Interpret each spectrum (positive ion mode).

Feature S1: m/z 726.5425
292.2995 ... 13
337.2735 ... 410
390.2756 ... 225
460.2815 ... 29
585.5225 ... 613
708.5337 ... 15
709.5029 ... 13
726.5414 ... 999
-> Lipid PE O-36:4 (C41H76NO7P, [M+H]+); chains and positions are not fixed. tR 6.7 min.
Annotated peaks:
  337.2735: C21H37O3+
  390.2756: C20H41NO4P+
  460.2815: C23H43NO6P+
  585.5225: C39H69O3+
  726.5414: C41H77NO7P+ precursor

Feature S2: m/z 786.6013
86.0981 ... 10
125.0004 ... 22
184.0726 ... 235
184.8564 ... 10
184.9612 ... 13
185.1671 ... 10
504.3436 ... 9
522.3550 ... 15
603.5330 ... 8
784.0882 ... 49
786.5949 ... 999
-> Fragments are those of a phosphatidylcholine. Mass fits PC 36:2, C44H84NO8P, as [M+H]+. tR 6.7 min.
Annotated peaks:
  125.0004: C2H6O4P+
  184.0726: C5H15NO4P+
  522.3550: C26H53NO7P+
  786.5949: C44H85NO8P+ precursor

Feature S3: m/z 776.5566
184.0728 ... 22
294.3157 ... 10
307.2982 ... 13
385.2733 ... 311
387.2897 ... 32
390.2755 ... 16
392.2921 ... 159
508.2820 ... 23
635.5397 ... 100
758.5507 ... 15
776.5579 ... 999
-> The ion is C45H79NO7P+. tR 7.0 min.
Annotated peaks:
  184.0728: C5H15NO4P+
  387.2897: C25H39O3+
  390.2755: C20H41NO4P+
  392.2921: C20H43NO4P+
  508.2820: C27H43NO6P+
  635.5397: C43H71O3+
  758.5507: C45H77NO6P+
  776.5579: C45H79NO7P+ precursor

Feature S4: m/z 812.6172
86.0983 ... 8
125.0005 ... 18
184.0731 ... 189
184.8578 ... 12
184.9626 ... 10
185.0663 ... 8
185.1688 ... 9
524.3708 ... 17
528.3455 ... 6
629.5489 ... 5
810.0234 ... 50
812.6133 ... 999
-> [M+H]+ of PC 38:3, C46H86NO8P (rule-based lipid annotation). tR 7.0 min.
Annotated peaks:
  125.0005: C2H6O4P+
  184.0731: C5H15NO4P+
  524.3708: C26H55NO7P+
  812.6133: C46H87NO8P+ precursor

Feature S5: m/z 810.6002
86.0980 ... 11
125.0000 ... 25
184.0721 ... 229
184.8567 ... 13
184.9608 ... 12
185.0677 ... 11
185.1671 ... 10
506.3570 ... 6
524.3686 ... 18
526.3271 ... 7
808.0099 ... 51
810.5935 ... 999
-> PC 38:4, C46H84NO8P, [M+H]+; phosphatidylcholine by its class-specific fragments. tR 6.8 min.
Annotated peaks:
  125.0000: C2H6O4P+
  810.5935: C46H85NO8P+ precursor

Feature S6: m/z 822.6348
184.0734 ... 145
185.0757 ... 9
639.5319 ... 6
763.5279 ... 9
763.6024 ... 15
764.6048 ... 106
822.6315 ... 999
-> Level 3: PC O-40:5 | C48H88NO7P | [M+H]+. tR 7.0 min.
Annotated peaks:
  184.0734: C5H15NO4P+
  639.5319: C35H76O7P+
  763.6024: C46H84O6P+
  764.6048: C46H85O6P+•
  822.6315: C48H89NO7P+ precursor

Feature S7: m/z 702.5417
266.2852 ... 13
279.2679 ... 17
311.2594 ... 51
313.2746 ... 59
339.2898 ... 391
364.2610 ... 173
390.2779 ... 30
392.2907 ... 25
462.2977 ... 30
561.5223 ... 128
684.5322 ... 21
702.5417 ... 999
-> C39H77NO7P+; most likely C39H76NO7P as [M+H]+. No structure assigned. tR 7.1 min.
Annotated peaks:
  279.2679: C19H35O+
  311.2594: C19H35O3+
  313.2746: C19H37O3+
  339.2898: C21H39O3+
  364.2610: C18H39NO4P+
  390.2779: C20H41NO4P+
  462.2977: C23H45NO6P+
  561.5223: C37H69O3+
  684.5322: C39H75NO6P+
  702.5417: C39H77NO7P+ precursor

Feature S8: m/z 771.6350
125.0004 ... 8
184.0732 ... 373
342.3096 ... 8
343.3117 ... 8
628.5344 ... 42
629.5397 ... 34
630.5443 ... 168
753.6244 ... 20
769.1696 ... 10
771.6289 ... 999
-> Fragments are those of a sphingomyelin. Mass fits SM 39:2;O2, C44H87N2O6P, as [M+H]+. Sum composition; the individual chains are not resolved. tR 6.9 min.
Annotated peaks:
  184.0732: C5H15NO4P+
  753.6244: C44H86N2O5P+

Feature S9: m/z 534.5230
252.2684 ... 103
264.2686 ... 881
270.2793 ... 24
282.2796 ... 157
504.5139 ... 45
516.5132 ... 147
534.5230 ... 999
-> The ion is C35H68NO2+. Class: Sphingolipids. tR 7.1 min.
Annotated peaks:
  252.2684: C17H34N+
  264.2686: C18H34N+
  282.2796: C18H36NO+
  504.5139: C34H66NO+
  516.5132: C35H66NO+
  534.5230: C35H68NO2+ precursor

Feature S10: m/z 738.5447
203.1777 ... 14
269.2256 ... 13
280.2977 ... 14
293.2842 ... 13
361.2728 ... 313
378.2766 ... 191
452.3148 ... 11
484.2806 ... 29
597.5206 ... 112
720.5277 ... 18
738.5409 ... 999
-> C42H77NO7P+; most likely C42H76NO7P as [M+H]+. No structure assigned. tR 6.9 min.
Annotated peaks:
  269.2256: C20H29+
  293.2842: C20H37O+
  361.2728: C23H37O3+
  378.2766: C19H41NO4P+
  484.2806: C25H43NO6P+
  738.5409: C42H77NO7P+ precursor

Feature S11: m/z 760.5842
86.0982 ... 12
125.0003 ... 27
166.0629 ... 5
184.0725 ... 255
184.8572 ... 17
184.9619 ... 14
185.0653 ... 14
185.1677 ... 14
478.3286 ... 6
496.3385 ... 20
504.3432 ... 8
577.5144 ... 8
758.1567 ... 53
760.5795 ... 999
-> Level 3: PC 34:1 | C42H82NO8P | [M+H]+. tR 6.5 min.
Annotated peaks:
  125.0003: C2H6O4P+
  184.0725: C9H12O4+•
  496.3385: C24H51NO7P+
  760.5795: C42H83NO8P+ precursor

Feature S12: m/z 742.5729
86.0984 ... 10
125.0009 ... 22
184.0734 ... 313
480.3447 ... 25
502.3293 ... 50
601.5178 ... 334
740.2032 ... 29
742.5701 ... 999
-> [M+H]+ of PC O-34:3, C42H80NO7P (rule-based lipid annotation). tR 6.4 min.
Annotated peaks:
  125.0009: C2H6O4P+
  184.0734: C5H15NO4P+
  480.3447: C24H51NO6P+
  502.3293: C26H49NO6P+
  601.5178: C39H69O4+
  742.5701: C42H81NO7P+ precursor

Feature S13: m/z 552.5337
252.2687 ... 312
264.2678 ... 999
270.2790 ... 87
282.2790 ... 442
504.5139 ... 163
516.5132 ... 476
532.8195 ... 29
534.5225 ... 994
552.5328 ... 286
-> [M+H]+ of Cer 18:1;O2/17:0, C35H69NO3 (rule-based lipid annotation). Double-bond positions are not determined. tR 7.1 min.
Annotated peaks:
  252.2687: C17H34N+
  264.2678: C18H34N+
  270.2790: C17H36NO+
  282.2790: C18H36NO+
  504.5139: C34H66NO+
  516.5132: C35H66NO+
  534.5225: C35H68NO2+
  552.5328: C35H70NO3+ precursor

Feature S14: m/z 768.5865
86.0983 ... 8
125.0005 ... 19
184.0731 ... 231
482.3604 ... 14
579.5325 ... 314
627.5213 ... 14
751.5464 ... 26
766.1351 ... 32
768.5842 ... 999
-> [M+H]+ of PC O-36:4, C44H82NO7P (rule-based lipid annotation). tR 6.5 min.
Annotated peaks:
  125.0005: C2H6O4P+
  184.0731: C5H15NO4P+
  482.3604: C24H53NO6P+
  579.5325: C37H71O4+
  768.5842: C44H83NO7P+ precursor

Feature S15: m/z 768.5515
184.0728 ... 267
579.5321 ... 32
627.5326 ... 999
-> The ion is C43H79NO8P+. Class: Glycerophospholipids. tR 6.7 min.
Annotated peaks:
  184.0728: C5H15NO4P+
  627.5326: C41H71O4+

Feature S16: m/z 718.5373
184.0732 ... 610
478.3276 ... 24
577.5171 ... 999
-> The ion is C39H77NO8P+. tR 6.8 min.
Annotated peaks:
  184.0732: C5H15NO4P+
  577.5171: C37H69O4+

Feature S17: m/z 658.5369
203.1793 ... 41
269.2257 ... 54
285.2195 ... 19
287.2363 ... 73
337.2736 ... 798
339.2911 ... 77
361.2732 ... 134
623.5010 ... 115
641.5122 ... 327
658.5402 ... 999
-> [M+NH4]+ of DG 18:2_20:4, C41H68O5 (rule-based lipid annotation). tR 7.2 min.
Annotated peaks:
  203.1793: C15H23+
  269.2257: C20H29+
  287.2363: C20H31O+
  337.2736: C21H37O3+
  339.2911: C21H39O3+
  361.2732: C23H37O3+
  623.5010: C41H67O4+
  641.5122: C41H69O5+
  658.5402: C41H72NO5+ precursor

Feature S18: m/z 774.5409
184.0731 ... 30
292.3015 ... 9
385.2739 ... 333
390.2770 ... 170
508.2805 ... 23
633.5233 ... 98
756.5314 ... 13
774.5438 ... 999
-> The ion is C45H77NO7P+. Class: Glycerophospholipids. tR 6.7 min.
Annotated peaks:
  184.0731: C5H15NO4P+
  390.2770: C20H41NO4P+
  508.2805: C27H43NO6P+
  774.5438: C45H77NO7P+ precursor

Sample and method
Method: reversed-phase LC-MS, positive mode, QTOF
Run type: pooled QC
Study: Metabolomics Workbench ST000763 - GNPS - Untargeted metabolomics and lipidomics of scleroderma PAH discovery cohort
